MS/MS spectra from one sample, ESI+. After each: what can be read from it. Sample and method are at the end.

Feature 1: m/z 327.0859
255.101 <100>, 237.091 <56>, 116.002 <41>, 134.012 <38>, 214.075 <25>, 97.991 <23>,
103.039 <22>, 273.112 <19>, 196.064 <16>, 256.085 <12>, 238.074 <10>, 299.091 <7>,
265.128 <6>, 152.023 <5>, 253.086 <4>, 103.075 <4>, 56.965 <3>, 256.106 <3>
No confident match or formula. RT 1.8 min.

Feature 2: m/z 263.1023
157.076 <100> = C10H9N2+, 116.071 <56> = C5H10NO2+, 175.087 <55> = C10H11N2O+ loss of C3H4O3, 120.081 <49> = C8H10N+, 221.092 <24> = C11H13N2O3+ loss of C2H2O, 203.081 <23> = C11H11N2O2+ loss of C2H4O2,
158.060 <14> = C10H8NO+, 130.065 <11> = C9H8N+, 245.092 <9> = C13H13N2O3+ loss of H2O, 217.097 <7> = C12H13N2O2+ loss of CH2O2, 70.065 <7> = C4H8N+, 158.080 <5>,
263.103 <4> = C13H15N2O4+ (precursor)
Composition C13H15N2O4+; not identified further. RT 1.9 min.
Candidates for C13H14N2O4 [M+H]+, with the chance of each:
  CC(=O)N1C(C(=O)O)CC2(O)c3ccccc3NC12 0.16
  something else 0.84

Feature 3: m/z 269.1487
84.044 <100> = C4H6NO+, 123.080 <100> = C8H11O+, 130.050 <81> = C5H8NO3+, 101.071 <79> = C4H9N2O+, 129.066 <62> = C5H9N2O2+, 95.086 <49> = C7H11+,
143.052 <28>, 207.051 <24>, 113.060 <23> = C6H9O2+, 145.064 <22> = C10H9O+, 72.081 <22> = C4H10N+, 191.071 <20> = C11H11O3+ loss of C2H10N2O,
140.107 <16> = C8H14NO+, 225.062 <14>, 161.063 <13>, 81.070 <13> = C6H9+, 95.049 <12> = C6H7O+, 116.107 <12> = C6H14NO+
Ion C13H21N2O4+, likely [M+H]+ of C13H20N2O4; structure open. RT 1.8 min.

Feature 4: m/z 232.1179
175.096 <100> = C8H15O4+ loss of C2H3NO, 168.102 <62> = C9H14NO2+ loss of CH2O2 + H2O, 186.113 <57> = C9H16NO3+ loss of CH2O2, 83.086 <57> = C6H11+, 214.107 <43> = C10H16NO4+ loss of H2O, 111.080 <32> = C7H11O+,
157.086 <29> = C8H13O3+ (*C(=O)CCCCCCC(=O)O), 72.081 <19>, 86.096 <16>, 76.039 <16> = C2H6NO2+, 84.960 <12>, 139.076 <11> = C8H11O2+ loss of C2H7NO3,
204.933 <11>, 140.107 <10> = C8H14NO+ loss of C2H4O4, 176.939 <10>, 208.956 <10>, 151.076 <9> = C9H11O2+ loss of CH7NO3, 55.055 <8> = C4H7+
[M+H]+, C10H17NO5, O=C(O)CCCCCCC(=O)NCC(=O)O, Suberyl glycine [level 2]. RT 1.9 min.

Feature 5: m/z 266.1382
85.028 <100> = C4H5O2+ acylcarnitine marker, 266.139 <29> = C14H20NO4+ (precursor), 207.065 <19> = C11H11O4+ (*CC(CC(=O)O)OC(=O)c1ccccc1), 105.033 <7> = C7H5O+ benzoyl, 60.081 <5> = C3H10N+ protonated trimethylamine
[M]+ of Benzoyl-carnitine (C14H20NO4); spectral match. C[N+](C)(C)CC(CC(=O)O)OC(=O)c1ccccc1. RT 1.9 min.

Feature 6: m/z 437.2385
136.076 <100> = C8H10NO+, 249.160 <57> = C14H21N2O2+, 86.096 <33> = C5H12N+, 277.154 <28> = C15H21N2O3+, 161.092 <17> = C6H13N2O3+, 58.066 <13> = C3H8N+,
70.065 <8> = C4H8N+, 149.024 <7> = C8H5O3+, 208.043 <7>, 129.102 <6> = C6H13N2O+, 250.164 <5>, 84.081 <5> = C5H10N+,
166.086 <5> = C9H12NO2+, 265.114 <5> = C8H17N4O6+, 195.062 <5> = C5H11N2O6+
Ion C21H33N4O6+, likely [M+H]+ of C21H32N4O6; structure open. RT 2.0 min.
Candidates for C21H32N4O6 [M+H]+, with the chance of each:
  CC(C)CC(NC(=O)C(N)Cc1ccc(O)cc1)C(=O)NC(C)C(=O)NC(C)C(=O)O (in silico) 0.11
  CCC(C)C(NC(=O)C(N)Cc1ccc(O)cc1)C(=O)NC(C)C(=O)NC(C)C(=O)O (in silico) 0.06
  something else 0.83

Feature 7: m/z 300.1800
300.180 <100> = C15H26NO5+ (precursor), 85.028 <89> = C4H5O2+, 97.065 <45> = C6H9O+, 69.070 <39> = C5H9+, 93.070 <24> = C7H9+, 60.081 <21> = C3H10N+,
223.097 <21> = C12H15O4+ loss of C3H11NO, 139.075 <20> = C8H11O2+, 89.060 <14> = C4H9O2+, 232.118 <10> = C10H18NO5+ loss of C5H8, 133.086 <7> = C6H13O3+, 121.065 <6> = C8H9O+,
144.102 <6> = C7H14NO2+, 283.175 <5>, 173.044 <4> = C7H9O5+, 241.107 <4> = C12H17O5+ loss of C3H9N, 86.096 <3>, 79.054 <3>
Fragments are those of a acylcarnitine. Mass fits CAR 8:2;O, C15H25NO5, as [M+H]+. RT 2.0 min.

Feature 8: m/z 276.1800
85.029 <100> = C4H5O2+, 276.180 <76> = C13H26NO5+ (precursor), 183.080 <22>, 60.081 <18> = C3H10N+, 76.076 <15> = C3H10NO+, 155.086 <12>,
84.081 <9> = C5H10N+, 86.096 <7> = C5H12N+, 144.102 <5> = C7H14NO2+, 217.108 <3>, 129.102 <3>, 165.070 <3>
[M+H]+ of CAR 6:0;O, C13H25NO5 (rule-based lipid annotation). The places of the oxygens and of any double bond are not determined. RT 1.8 min.

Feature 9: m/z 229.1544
141.102 <100> = C7H13N2O+ loss of C4H8O2, 70.065 <93> = C4H8N+, 86.097 <38> = C5H12N+, 229.154 <36> = C11H21N2O3+ (precursor), 211.144 <33> = C11H19N2O2+ loss of H2O, 183.149 <27> = C10H19N2O+ loss of CH2O2,
127.087 <16> = C6H11N2O+, 212.037 <15>, 72.081 <9> = C4H10N+, 132.054 <8>, 69.070 <8> = C5H9+, 207.027 <7>,
116.071 <6> = C5H10NO2+, 164.021 <3>
Ion C11H21N2O3+, likely [M+H]+ of C11H20N2O3; structure open. RT 1.8 min.

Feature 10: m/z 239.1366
239.136 <100> = C10H20N2NaO3+ (precursor), 89.060 <89> = C4H9O2+, 133.086 <35> = C6H13O3+, 84.081 <7> = C5H10N+, 195.122 <5>, 70.065 <4> = C4H8N+,
152.033 <4>, 84.960 <3>, 120.081 <3>, 86.097 <3>, 177.112 <3>
Ion C10H20N2NaO3+, likely [M+Na]+ of C10H20N2O3; structure open. Class: Carboxylic acids and derivatives. Another ion of the same compound would help confirm this. RT 1.9 min.

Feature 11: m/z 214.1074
175.097 <100> = C8H15O4+ loss of C2HN, 83.086 <41> = C6H11+, 168.102 <39> = C9H14NO2+ loss of CH2O2, 84.960 <31>, 111.080 <25> = C7H11O+, 157.086 <23> = C8H13O3+ loss of C2H3NO,
176.938 <20>, 151.075 <15> = C9H11O2+ loss of CH5NO2, 72.081 <14> = C4H10N+, 186.112 <13> = C9H16NO3+ loss of CO, 196.097 <12> = C10H14NO3+ loss of H2O, 214.108 <12> = C10H16NO4+ (precursor),
158.928 <11>, 55.055 <10> = C4H7+, 88.076 <9> = C4H10NO+, 140.107 <9> = C8H14NO+ loss of C2H2O3, 204.933 <9>, 139.075 <9> = C8H11O2+ loss of C2H5NO2
Composition C10H16NO4+; not identified further. RT 1.9 min.

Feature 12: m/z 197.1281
84.045 <100> = C4H6NO+, 178.050 <91>, 114.091 <91> = C6H12NO+ loss of C4H5NO, 136.039 <53>, 72.081 <40> = C4H10N+, 108.044 <30> = C6H6NO+ loss of C4H11NO,
69.070 <29> = C5H9+, 179.054 <19>, 156.048 <19>, 83.060 <17> = C4H7N2+, 84.081 <17> = C5H10N+, 101.071 <15> = C4H9N2O+ loss of C6H8O,
71.086 <13> = C5H11+, 137.043 <12>, 97.065 <11> = C6H9O+, 197.129 <9> = C10H17N2O2+ (precursor), 129.102 <9> = C6H13N2O+ loss of C4H4O, 154.050 <9>
Composition C10H17N2O2+; not identified further. RT 1.8 min.
Candidates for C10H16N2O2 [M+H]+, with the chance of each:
  Fasoracetam, O=C1CCC(C(=O)N2CCCCC2)N1 0.10
  something else 0.90

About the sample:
Organism or sample type: Homo sapiens
MS platform: Q Exactive
Preparation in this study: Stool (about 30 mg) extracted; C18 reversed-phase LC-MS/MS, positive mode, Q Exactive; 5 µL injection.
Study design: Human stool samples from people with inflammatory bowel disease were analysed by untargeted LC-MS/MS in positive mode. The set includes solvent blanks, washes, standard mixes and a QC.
Sample metadata: clinical group: inflammatory bowel disease; method: C18 reversed-phase, positive mode, Q Exactive; material: feces
Data set: SEED - Hyperbaric
